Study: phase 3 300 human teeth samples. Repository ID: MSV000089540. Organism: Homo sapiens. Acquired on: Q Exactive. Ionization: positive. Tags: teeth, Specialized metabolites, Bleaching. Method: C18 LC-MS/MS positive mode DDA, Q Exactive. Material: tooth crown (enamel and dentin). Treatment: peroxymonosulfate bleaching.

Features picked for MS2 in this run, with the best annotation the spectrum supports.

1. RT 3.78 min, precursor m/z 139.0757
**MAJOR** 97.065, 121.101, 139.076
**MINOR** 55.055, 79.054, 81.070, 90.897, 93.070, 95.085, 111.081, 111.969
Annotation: The ion is C8H11O2+. (p = 1.00).
Candidates for C8H10O2 [M+H]+, with the chance of each: 2-Acetyl-3,5-dimethylfuran, CC(=O)c1oc(C)cc1C, p=5% | 3-Acetyl-2,5-dimethylfuran, CC(=O)c1cc(C)oc1C, p=5% | 1-(4,5-dimethylfuran-2-yl)ethanone, CC(=O)c1cc(C)c(C)o1, p=4% | [(E)-hex-2-en-4-ynyl] acetate, CC#CC=CCOC(C)=O, p=3% | something else, p=83%
Annotated peaks: 55.055: C4H7+ | 79.054: C6H7+ | 81.070: C6H9+ | 93.070: C7H9+ | 95.085: C7H11+ | 97.065: C6H9O+ | 111.081: C7H11O+ | 139.076: C8H11O2+ precursor

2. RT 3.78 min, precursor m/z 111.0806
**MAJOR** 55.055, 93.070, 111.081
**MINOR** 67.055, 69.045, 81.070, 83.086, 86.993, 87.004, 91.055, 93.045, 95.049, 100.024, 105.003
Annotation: The ion is C7H11O+. (p = 1.00).
Annotated peaks: 55.055: C4H7+ | 67.055: C5H7+ | 81.070: C6H9+ | 83.086: C6H11+ | 93.070: C7H9+ | 95.049: C6H7O+ | 111.081: C7H11O+ precursor

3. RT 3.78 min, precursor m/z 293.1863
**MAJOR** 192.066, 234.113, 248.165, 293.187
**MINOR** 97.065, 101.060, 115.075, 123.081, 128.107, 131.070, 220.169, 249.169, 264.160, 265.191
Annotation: Ion formula probably C16H25N2O3+. (p = 0.68).
Annotated peaks: 97.065: C6H9O+ | 101.060: C5H9O2+ | 115.075: C6H11O2+ | 128.107: C7H14NO+ | 131.070: C6H11O3+ | 192.066: C10H10NO3+ | 220.169: C14H22NO+ | 234.113: C13H16NO3+ | 248.165: C15H22NO2+ | 264.160: C15H22NO3+ | 265.191: C15H25N2O2+ | 293.187: C16H25N2O3+ precursor

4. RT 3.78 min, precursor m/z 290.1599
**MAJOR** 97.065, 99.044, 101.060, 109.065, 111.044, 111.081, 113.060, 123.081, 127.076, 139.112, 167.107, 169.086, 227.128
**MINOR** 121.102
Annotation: C13H24NO6+; most likely C13H20O6 as [M+NH4]+. No structure assigned. (p = 0.92).
Annotated peaks: 97.065: C6H9O+ | 99.044: C5H7O2+ | 101.060: C5H9O2+ | 109.065: C7H9O+ | 111.044: C6H7O2+ | 111.081: C7H11O+ | 113.060: C6H9O2+ | 121.102: C9H13+ | 127.076: C7H11O2+ | 139.112: C9H15O+ | 167.107: C10H15O2+ | 169.086: C9H13O3+ | 227.128: C12H19O4+

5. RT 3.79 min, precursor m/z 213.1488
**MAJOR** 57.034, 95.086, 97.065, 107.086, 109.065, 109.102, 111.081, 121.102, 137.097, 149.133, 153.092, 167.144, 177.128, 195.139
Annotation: The ion is C12H21O3+. (p = 1.00).
Annotated peaks: 57.034: C3H5O+ | 95.086: C7H11+ | 97.065: C6H9O+ | 107.086: C8H11+ | 109.065: C7H9O+ | 109.102: C8H13+ | 111.081: C7H11O+ | 121.102: C9H13+ | 137.097: C9H13O+ | 149.133: C11H17+ | 153.092: C9H13O2+ | 167.144: C11H19O+ | 177.128: C12H17O+ | 195.139: C12H19O2+

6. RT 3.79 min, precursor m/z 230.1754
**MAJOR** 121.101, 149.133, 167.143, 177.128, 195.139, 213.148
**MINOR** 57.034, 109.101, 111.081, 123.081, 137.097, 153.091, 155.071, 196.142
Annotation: C12H24NO3+; most likely C12H20O3 as [M+NH4]+. No structure assigned. (p = 0.93).
Annotated peaks: 57.034: C3H5O+ | 109.101: C8H13+ | 111.081: C7H11O+ | 121.101: C9H13+ | 137.097: C9H13O+ | 149.133: C11H17+ | 153.091: C9H13O2+ | 167.143: C11H19O+ | 177.128: C12H17O+ | 195.139: C12H19O2+

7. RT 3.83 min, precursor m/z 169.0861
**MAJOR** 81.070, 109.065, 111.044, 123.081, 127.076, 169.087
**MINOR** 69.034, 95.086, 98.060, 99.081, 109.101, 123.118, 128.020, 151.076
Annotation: The ion is C9H13O3+. (p = 1.00).
Annotated peaks: 81.070: C6H9+ | 95.086: C7H11+ | 99.081: C6H11O+ | 109.065: C7H9O+ | 111.044: C6H7O2+ | 127.076: C7H11O2+ | 151.076: C9H11O2+ | 169.087: C9H13O3+ precursor

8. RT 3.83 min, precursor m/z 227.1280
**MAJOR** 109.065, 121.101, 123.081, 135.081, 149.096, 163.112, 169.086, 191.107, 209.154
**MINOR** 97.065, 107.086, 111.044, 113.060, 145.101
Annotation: The ion is C12H19O4+. (p = 1.00).
Annotated peaks: 97.065: C6H9O+ | 107.086: C8H11+ | 109.065: C7H9O+ | 111.044: C6H7O2+ | 113.060: C6H9O2+ | 121.101: C9H13+ | 135.081: C9H11O+ | 145.101: C11H13+ | 149.096: C10H13O+ | 163.112: C11H15O+ | 169.086: C9H13O3+ | 191.107: C12H15O2+

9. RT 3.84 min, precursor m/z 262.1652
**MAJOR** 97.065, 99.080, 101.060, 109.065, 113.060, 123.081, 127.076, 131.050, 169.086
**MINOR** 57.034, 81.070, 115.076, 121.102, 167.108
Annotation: C12H24NO5+; most likely C12H20O5 as [M+NH4]+. No structure assigned. (p = 0.94).
Annotated peaks: 57.034: C3H5O+ | 81.070: C6H9+ | 97.065: C6H9O+ | 99.080: C6H11O+ | 101.060: C5H9O2+ | 109.065: C7H9O+ | 113.060: C6H9O2+ | 115.076: C6H11O2+ | 121.102: C9H13+ | 127.076: C7H11O2+ | 131.050: C9H7O+ | 167.108: C10H15O2+ | 169.086: C9H13O3+

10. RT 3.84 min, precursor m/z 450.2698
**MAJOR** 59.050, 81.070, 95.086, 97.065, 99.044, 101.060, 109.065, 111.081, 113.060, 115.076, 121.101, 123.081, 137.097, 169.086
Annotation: C21H40NO9+; most likely C21H36O9 as [M+NH4]+. No structure assigned. (p = 0.96).
Annotated peaks: 59.050: C3H7O+ | 81.070: C6H9+ | 95.086: C7H11+ | 97.065: C6H9O+ | 99.044: C5H7O2+ | 101.060: C5H9O2+ | 109.065: C7H9O+ | 111.081: C7H11O+ | 113.060: C6H9O2+ | 115.076: C6H11O2+ | 121.101: C9H13+ | 137.097: C9H13O+ | 169.086: C9H13O3+

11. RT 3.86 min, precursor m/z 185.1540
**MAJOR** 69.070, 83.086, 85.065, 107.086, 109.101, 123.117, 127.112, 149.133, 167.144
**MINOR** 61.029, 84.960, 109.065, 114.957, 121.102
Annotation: C11H21O2+; most likely C11H20O2 as [M+H]+. No structure assigned. (p = 0.95).
Candidates for C11H20O2 [M+H]+, with the chance of each: undecane-2,9-dione, CCC(=O)CCCCCCC(C)=O, p=10% | CCC(=O)C1(C)CC(O)CC1(C)C, p=4% | something else, p=86%
Annotated peaks: 61.029: C2H5O2+ | 69.070: C5H9+ | 83.086: C6H11+ | 85.065: C5H9O+ | 107.086: C8H11+ | 109.101: C8H13+ | 121.102: C9H13+ | 123.117: C9H15+ | 127.112: C8H15O+ | 149.133: C11H17+ | 167.144: C11H19O+

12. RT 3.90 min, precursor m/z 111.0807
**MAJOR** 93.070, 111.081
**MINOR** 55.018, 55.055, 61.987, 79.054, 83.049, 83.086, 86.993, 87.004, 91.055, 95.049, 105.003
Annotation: The ion is C7H11O+. (p = 1.00).
Annotated peaks: 55.018: C3H3O+ | 55.055: C4H7+ | 79.054: C6H7+ | 83.049: C5H7O+ | 83.086: C6H11+ | 93.070: C7H9+ | 95.049: C6H7O+ | 111.081: C7H11O+ precursor

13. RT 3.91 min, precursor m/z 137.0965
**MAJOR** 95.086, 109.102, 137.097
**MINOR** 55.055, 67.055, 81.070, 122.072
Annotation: The ion is C9H13O+. (p = 1.00).
Candidates for C9H12O [M+H]+, with the chance of each: 4-Ethyl-2-methylphenol, CCc1ccc(O)c(C)c1, p=5% | 2-Ethyl-6-methylphenol, CCc1cccc(C)c1O, p=4% | Cc1ccc(C(C)O)cc1, p=4% | 2-Ethyl-4-methylphenol, CCc1cc(C)ccc1O, p=3% | something else, p=84%
Annotated peaks: 55.055: C4H7+ | 67.055: C5H7+ | 81.070: C6H9+ | 95.086: C7H11+ | 109.102: C8H13+ | 122.072: C8H10O+• | 137.097: C9H13O+ precursor

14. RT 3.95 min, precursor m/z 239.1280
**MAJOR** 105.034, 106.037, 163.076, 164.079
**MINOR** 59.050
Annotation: C13H19O4+; most likely C13H18O4 as [M+H]+. No structure assigned. (p = 0.97).
Candidates for C13H18O4 [M+H]+, with the chance of each: 2-[2-(2-methoxyethoxy)ethoxy]-1-phenylethanone, COCCOCCOCC(=O)c1ccccc1, p=14% | 1-(2-hydroxypropoxy)propan-2-yl benzoate, CC(O)COCC(C)OC(=O)c1ccccc1, p=9% | something else, p=77%
Annotated peaks: 59.050: C3H7O+ | 105.034: C7H5O+ | 163.076: C10H11O2+

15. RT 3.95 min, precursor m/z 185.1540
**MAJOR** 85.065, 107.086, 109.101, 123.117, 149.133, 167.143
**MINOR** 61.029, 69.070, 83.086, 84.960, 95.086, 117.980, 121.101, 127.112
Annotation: C11H21O2+; most likely C11H20O2 as [M+H]+. No structure assigned. (p = 0.95).
Candidates for C11H20O2 [M+H]+, with the chance of each: undecane-2,9-dione, CCC(=O)CCCCCCC(C)=O, p=10% | CCC(=O)C1(C)CC(O)CC1(C)C, p=4% | something else, p=86%
Annotated peaks: 61.029: C2H5O2+ | 69.070: C5H9+ | 83.086: C6H11+ | 85.065: C5H9O+ | 95.086: C7H11+ | 107.086: C8H11+ | 109.101: C8H13+ | 121.101: C9H13+ | 123.117: C9H15+ | 127.112: C8H15O+ | 149.133: C11H17+ | 167.143: C11H19O+

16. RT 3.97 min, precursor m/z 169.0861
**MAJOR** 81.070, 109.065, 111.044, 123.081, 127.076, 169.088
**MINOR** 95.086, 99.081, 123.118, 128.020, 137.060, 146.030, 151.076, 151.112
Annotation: The ion is C9H13O3+. (p = 1.00).
Annotated peaks: 81.070: C6H9+ | 95.086: C7H11+ | 99.081: C6H11O+ | 109.065: C7H9O+ | 111.044: C6H7O2+ | 127.076: C7H11O2+ | 137.060: C8H9O2+ | 151.076: C9H11O2+ | 169.088: C9H13O3+ precursor

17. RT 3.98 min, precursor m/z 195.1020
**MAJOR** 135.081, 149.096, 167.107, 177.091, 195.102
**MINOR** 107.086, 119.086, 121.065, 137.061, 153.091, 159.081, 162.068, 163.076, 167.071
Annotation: C11H15O3+; most likely C11H14O3 as [M+H]+. No structure assigned. (p = 0.83).
Annotated peaks: 107.086: C8H11+ | 119.086: C9H11+ | 121.065: C8H9O+ | 135.081: C9H11O+ | 137.061: C8H9O2+ | 149.096: C10H13O+ | 153.091: C9H13O2+ | 159.081: C11H11O+ | 163.076: C10H11O2+ | 167.071: C9H11O3+ | 167.107: C10H15O2+ | 177.091: C11H13O2+ | 195.102: C11H15O3+ precursor

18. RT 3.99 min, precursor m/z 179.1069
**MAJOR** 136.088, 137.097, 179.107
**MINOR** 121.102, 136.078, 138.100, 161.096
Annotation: C11H15O2+; most likely C11H14O2 as [M+H]+. No structure assigned. (p = 0.93).
Annotated peaks: 121.102: C9H13+ | 136.088: C9H12O+• | 137.097: C9H13O+ | 161.096: C11H13O+ | 179.107: C11H15O2+ precursor

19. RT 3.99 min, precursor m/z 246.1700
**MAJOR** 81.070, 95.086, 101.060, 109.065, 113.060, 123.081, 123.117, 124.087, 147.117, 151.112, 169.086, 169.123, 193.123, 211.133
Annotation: C12H24NO4+; most likely C12H20O4 as [M+NH4]+. No structure assigned. (p = 0.99).
Annotated peaks: 81.070: C6H9+ | 95.086: C7H11+ | 101.060: C5H9O2+ | 109.065: C7H9O+ | 113.060: C6H9O2+ | 123.117: C9H15+ | 147.117: C11H15+ | 151.112: C10H15O+ | 169.086: C9H13O3+ | 169.123: C10H17O2+ | 193.123: C12H17O2+ | 211.133: C12H19O3+

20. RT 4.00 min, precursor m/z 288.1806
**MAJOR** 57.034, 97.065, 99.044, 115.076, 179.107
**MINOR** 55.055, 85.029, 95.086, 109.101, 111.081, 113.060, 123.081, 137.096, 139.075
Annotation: C14H26NO5+; most likely C14H22O5 as [M+NH4]+. No structure assigned. (p = 0.99).
Annotated peaks: 55.055: C4H7+ | 57.034: C3H5O+ | 85.029: C4H5O2+ | 95.086: C7H11+ | 97.065: C6H9O+ | 99.044: C5H7O2+ | 109.101: C8H13+ | 111.081: C7H11O+ | 113.060: C6H9O2+ | 115.076: C6H11O2+ | 137.096: C9H13O+ | 139.075: C8H11O2+ | 179.107: C11H15O2+

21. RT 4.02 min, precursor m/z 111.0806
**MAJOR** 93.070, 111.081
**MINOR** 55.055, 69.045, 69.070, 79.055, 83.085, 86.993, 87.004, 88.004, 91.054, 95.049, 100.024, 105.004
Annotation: The ion is C7H11O+. (p = 1.00).
Annotated peaks: 55.055: C4H7+ | 69.070: C5H9+ | 79.055: C6H7+ | 83.085: C6H11+ | 93.070: C7H9+ | 95.049: C6H7O+ | 111.081: C7H11O+ precursor

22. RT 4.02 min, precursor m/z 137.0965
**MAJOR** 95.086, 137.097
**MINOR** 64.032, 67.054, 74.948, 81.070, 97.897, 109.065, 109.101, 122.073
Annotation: The ion is C9H13O+. (p = 1.00).
Candidates for C9H12O [M+H]+, with the chance of each: 4-Ethyl-2-methylphenol, CCc1ccc(O)c(C)c1, p=5% | 2-Ethyl-6-methylphenol, CCc1cccc(C)c1O, p=4% | Cc1ccc(C(C)O)cc1, p=4% | 2-Ethyl-4-methylphenol, CCc1cc(C)ccc1O, p=3% | something else, p=84%
Annotated peaks: 64.032: C5H4+• | 67.054: C5H7+ | 81.070: C6H9+ | 95.086: C7H11+ | 109.065: C7H9O+ | 109.101: C8H13+ | 122.073: C8H10O+• | 137.097: C9H13O+ precursor

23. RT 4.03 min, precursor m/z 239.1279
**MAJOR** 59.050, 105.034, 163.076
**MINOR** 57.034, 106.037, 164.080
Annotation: C13H19O4+; most likely C13H18O4 as [M+H]+. No structure assigned. Likely class: Benzene and substituted derivatives. (p = 0.99).
Candidates for C13H18O4 [M+H]+, with the chance of each: 1-(1-hydroxypropan-2-yloxy)propan-2-yl benzoate, CC(CO)OCC(C)OC(=O)c1ccccc1, p=5% | 3-(3-hydroxypropoxy)propyl benzoate, O=C(OCCCOCCCO)c1ccccc1, p=4% | 1-(2-hydroxypropoxy)propan-2-yl benzoate, CC(O)COCC(C)OC(=O)c1ccccc1, p=3% | something else, p=88%
Annotated peaks: 59.050: C3H7O+ | 105.034: C7H5O+ | 163.076: C10H11O2+

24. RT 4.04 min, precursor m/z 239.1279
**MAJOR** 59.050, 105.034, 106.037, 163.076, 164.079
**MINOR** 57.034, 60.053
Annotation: C13H19O4+; most likely C13H18O4 as [M+H]+. No structure assigned. Likely class: Benzene and substituted derivatives. (p = 0.98).
Candidates for C13H18O4 [M+H]+, with the chance of each: 1-(1-hydroxypropan-2-yloxy)propan-2-yl benzoate, CC(CO)OCC(C)OC(=O)c1ccccc1, p=5% | 3-(3-hydroxypropoxy)propyl benzoate, O=C(OCCCOCCCO)c1ccccc1, p=4% | 1-(2-hydroxypropoxy)propan-2-yl benzoate, CC(O)COCC(C)OC(=O)c1ccccc1, p=3% | something else, p=88%
Annotated peaks: 57.034: C3H5O+ | 59.050: C3H7O+ | 105.034: C7H5O+ | 163.076: C10H11O2+

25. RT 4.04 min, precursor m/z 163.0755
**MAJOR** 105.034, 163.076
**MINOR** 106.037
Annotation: The ion is C10H11O2+. (p = 1.00).
Candidates, with the chance of each: Allyl benzoate, C=CCOC(=O)c1ccccc1 as [M+H]+, p=13% | Benzoylacetone, CC(=O)CC(=O)c1ccccc1 as [M+H]+, p=11% | 3-hydroxypropyl benzoate, O=C(OCCCO)c1ccccc1 as [M+H-H2O]+, p=6% | something else, p=70%
Annotated peaks: 105.034: C7H5O+ | 163.076: C10H11O2+ precursor

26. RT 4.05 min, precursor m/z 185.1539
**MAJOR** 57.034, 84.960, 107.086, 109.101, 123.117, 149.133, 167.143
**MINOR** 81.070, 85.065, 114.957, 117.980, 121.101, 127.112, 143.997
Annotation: C11H21O2+; most likely C11H20O2 as [M+H]+. No structure assigned. (p = 0.98).
Candidates for C11H20O2 [M+H]+, with the chance of each: undecane-2,9-dione, CCC(=O)CCCCCCC(C)=O, p=10% | CCC(=O)C1(C)CC(O)CC1(C)C, p=4% | something else, p=86%
Annotated peaks: 57.034: C3H5O+ | 81.070: C6H9+ | 85.065: C5H9O+ | 107.086: C8H11+ | 109.101: C8H13+ | 121.101: C9H13+ | 123.117: C9H15+ | 127.112: C8H15O+ | 149.133: C11H17+ | 167.143: C11H19O+

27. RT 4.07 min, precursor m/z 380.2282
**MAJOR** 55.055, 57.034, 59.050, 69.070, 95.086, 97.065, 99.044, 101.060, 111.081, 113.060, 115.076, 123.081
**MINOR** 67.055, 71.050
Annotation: C17H34NO8+; most likely C17H30O8 as [M+NH4]+. No structure assigned. (p = 0.96).
Annotated peaks: 55.055: C4H7+ | 57.034: C3H5O+ | 59.050: C3H7O+ | 67.055: C5H7+ | 69.070: C5H9+ | 71.050: C4H7O+ | 95.086: C7H11+ | 97.065: C6H9O+ | 99.044: C5H7O2+ | 101.060: C5H9O2+ | 111.081: C7H11O+ | 113.060: C6H9O2+ | 115.076: C6H11O2+

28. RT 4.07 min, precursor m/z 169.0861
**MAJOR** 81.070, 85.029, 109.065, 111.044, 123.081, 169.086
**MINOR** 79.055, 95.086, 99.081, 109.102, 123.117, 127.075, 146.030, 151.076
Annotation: The ion is C9H13O3+. (p = 1.00).
Annotated peaks: 79.055: C6H7+ | 81.070: C6H9+ | 85.029: C4H5O2+ | 95.086: C7H11+ | 99.081: C6H11O+ | 109.065: C7H9O+ | 111.044: C6H7O2+ | 127.075: C7H11O2+ | 151.076: C9H11O2+ | 169.086: C9H13O3+ precursor

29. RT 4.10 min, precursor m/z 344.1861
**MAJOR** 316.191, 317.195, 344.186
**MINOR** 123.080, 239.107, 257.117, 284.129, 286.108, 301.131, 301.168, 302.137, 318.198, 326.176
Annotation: The ion is C20H26NO4+. (p = 0.99).
Annotated peaks: 257.117: C16H17O3+ | 284.129: C17H18NO3+ | 301.131: C17H19NO4+• | 316.191: C19H26NO3+ | 344.186: C20H26NO4+ precursor

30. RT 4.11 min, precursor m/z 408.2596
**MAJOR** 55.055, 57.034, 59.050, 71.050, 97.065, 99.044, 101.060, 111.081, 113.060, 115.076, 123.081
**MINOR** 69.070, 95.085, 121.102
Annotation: C19H38NO8+; most likely C19H34O8 as [M+NH4]+. No structure assigned. (p = 0.94).
Annotated peaks: 55.055: C4H7+ | 57.034: C3H5O+ | 59.050: C3H7O+ | 69.070: C5H9+ | 71.050: C4H7O+ | 95.085: C7H11+ | 97.065: C6H9O+ | 99.044: C5H7O2+ | 101.060: C5H9O2+ | 111.081: C7H11O+ | 113.060: C6H9O2+ | 115.076: C6H11O2+ | 121.102: C9H13+

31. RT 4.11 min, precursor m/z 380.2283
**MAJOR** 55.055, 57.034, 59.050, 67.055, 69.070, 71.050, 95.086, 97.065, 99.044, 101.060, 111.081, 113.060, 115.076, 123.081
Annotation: C17H34NO8+; most likely C17H30O8 as [M+NH4]+. No structure assigned. (p = 0.96).
Annotated peaks: 55.055: C4H7+ | 57.034: C3H5O+ | 59.050: C3H7O+ | 67.055: C5H7+ | 69.070: C5H9+ | 71.050: C4H7O+ | 95.086: C7H11+ | 97.065: C6H9O+ | 99.044: C5H7O2+ | 101.060: C5H9O2+ | 111.081: C7H11O+ | 113.060: C6H9O2+ | 115.076: C6H11O2+

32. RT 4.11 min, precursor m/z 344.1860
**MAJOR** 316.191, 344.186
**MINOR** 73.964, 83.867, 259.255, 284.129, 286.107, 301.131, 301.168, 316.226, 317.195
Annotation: The ion is C20H26NO4+. (p = 0.99).
Annotated peaks: 284.129: C17H18NO3+ | 301.131: C17H19NO4+• | 316.191: C19H26NO3+ | 344.186: C20H26NO4+ precursor

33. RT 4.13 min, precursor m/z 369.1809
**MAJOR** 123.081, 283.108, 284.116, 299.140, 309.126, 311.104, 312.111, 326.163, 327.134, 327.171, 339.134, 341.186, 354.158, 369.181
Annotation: C21H25N2O4+; most likely C21H24N2O4 as [M+H]+. No structure assigned. (p = 0.97).
Annotated peaks: 283.108: C16H15N2O3+ | 284.116: C16H16N2O3+• | 299.140: C17H19N2O3+ | 311.104: C17H15N2O4+ | 312.111: C17H16N2O4+• | 326.163: C19H22N2O3+• | 327.134: C18H19N2O4+ | 327.171: C19H23N2O3+ | 339.134: C19H19N2O4+ | 341.186: C20H25N2O3+ | 354.158: C20H22N2O4+• | 369.181: C21H25N2O4+ precursor
